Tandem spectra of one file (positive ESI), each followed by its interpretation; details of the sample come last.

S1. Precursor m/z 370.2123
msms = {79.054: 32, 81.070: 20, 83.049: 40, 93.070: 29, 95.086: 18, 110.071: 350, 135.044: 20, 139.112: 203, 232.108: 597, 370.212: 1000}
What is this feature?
Tentative composition C21H28N3O3+. RT = 275 s.
Assigned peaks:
- 79.054 C6H7+
- 83.049 C5H7O+
- 93.070 C7H9+
- 110.071 C5H8N3+
- 139.112 C9H15O+
- 232.108 C12H14N3O2+ loss of C9H14O
- 370.212 precursor

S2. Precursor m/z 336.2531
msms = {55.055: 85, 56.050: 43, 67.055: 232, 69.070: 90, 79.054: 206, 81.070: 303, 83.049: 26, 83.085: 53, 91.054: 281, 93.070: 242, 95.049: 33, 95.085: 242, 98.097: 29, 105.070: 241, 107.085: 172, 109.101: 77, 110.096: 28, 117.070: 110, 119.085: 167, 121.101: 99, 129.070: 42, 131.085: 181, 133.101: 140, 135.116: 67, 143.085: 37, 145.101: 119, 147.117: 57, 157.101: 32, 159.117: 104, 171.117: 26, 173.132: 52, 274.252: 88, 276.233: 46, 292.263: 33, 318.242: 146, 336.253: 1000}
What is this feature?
Ion formula C20H34NO3+; adduct and structure open. RT = 275 s.
Assigned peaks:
- 55.055 C4H7+
- 56.050 C3H6N+
- 67.055 C5H7+
- 69.070 C5H9+
- 79.054 C6H7+
- 81.070 C6H9+
- 83.049 C5H7O+
- 83.085 C6H11+
- 91.054 C7H7+
- 93.070 C7H9+
- 95.049 C6H7O+
- 95.085 C7H11+
- 98.097 C6H12N+
- 105.070 C8H9+
- 107.085 C8H11+
- 109.101 C8H13+
- 110.096 C7H12N+
- 117.070 C9H9+
- 119.085 C9H11+
- 129.070 C10H9+
- 131.085 C10H11+
- 133.101 C10H13+
- 135.116 C10H15+
- 143.085 C11H11+ loss of C9H23NO3
- 145.101 C11H13+ loss of C9H21NO3
- 147.117 C11H15+ loss of C9H19NO3
- 157.101 C12H13+ loss of C8H21NO3
- 159.117 C12H15+ loss of C8H19NO3
- 171.117 C13H15+ loss of C7H19NO3
- 173.132 C13H17+ loss of C7H17NO3
- 274.252 C19H32N+ loss of CH2O3
- 292.263 C19H34NO+ loss of CO2
- 318.242 C20H32NO2+ loss of H2O
- 336.253 precursor

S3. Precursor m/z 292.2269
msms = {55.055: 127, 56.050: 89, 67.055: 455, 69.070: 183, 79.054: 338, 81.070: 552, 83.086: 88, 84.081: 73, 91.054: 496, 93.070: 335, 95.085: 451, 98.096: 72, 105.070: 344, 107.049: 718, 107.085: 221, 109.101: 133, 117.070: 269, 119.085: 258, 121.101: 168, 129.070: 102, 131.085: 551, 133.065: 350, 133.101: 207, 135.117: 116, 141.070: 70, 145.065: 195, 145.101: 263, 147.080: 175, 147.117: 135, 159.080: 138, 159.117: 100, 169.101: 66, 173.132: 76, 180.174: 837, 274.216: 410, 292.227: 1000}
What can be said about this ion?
Ion formula C18H30NO2+; adduct and structure open. RT = 275 s.
Assigned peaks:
- 55.055 C4H7+
- 56.050 C3H6N+
- 67.055 C5H7+
- 69.070 C5H9+
- 79.054 C6H7+
- 81.070 C6H9+
- 83.086 C6H11+
- 84.081 C5H10N+
- 91.054 C7H7+
- 93.070 C7H9+ loss of C11H21NO2
- 95.085 C7H11+ loss of C11H19NO2
- 98.096 C6H12N+ loss of C12H18O2
- 105.070 C8H9+ loss of C10H21NO2
- 107.049 C7H7O+ loss of C11H23NO
- 107.085 C8H11+ loss of C10H19NO2
- 109.101 C8H13+ loss of C10H17NO2
- 117.070 C9H9+ loss of C9H21NO2
- 119.085 C9H11+ loss of C9H19NO2
- 129.070 C10H9+ loss of C8H21NO2
- 131.085 C10H11+ loss of C8H19NO2
- 133.065 C9H9O+ loss of C9H21NO
- 133.101 C10H13+ loss of C8H17NO2
- 135.117 C10H15+ loss of C8H15NO2
- 141.070 C11H9+ loss of C7H21NO2
- 145.065 C10H9O+ loss of C8H21NO
- 145.101 C11H13+ loss of C7H17NO2
- 147.080 C10H11O+ loss of C8H19NO
- 147.117 C11H15+ loss of C7H15NO2
- 159.080 C11H11O+ loss of C7H19NO
- 159.117 C12H15+ loss of C6H15NO2
- 173.132 C13H17+ loss of C5H13NO2
- 180.174 C12H22N+ loss of C6H8O2
- 274.216 C18H28NO+ loss of H2O
- 292.227 precursor

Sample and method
Source given for the study: environmental samples
Mass spectrometer: Q Exactive
Study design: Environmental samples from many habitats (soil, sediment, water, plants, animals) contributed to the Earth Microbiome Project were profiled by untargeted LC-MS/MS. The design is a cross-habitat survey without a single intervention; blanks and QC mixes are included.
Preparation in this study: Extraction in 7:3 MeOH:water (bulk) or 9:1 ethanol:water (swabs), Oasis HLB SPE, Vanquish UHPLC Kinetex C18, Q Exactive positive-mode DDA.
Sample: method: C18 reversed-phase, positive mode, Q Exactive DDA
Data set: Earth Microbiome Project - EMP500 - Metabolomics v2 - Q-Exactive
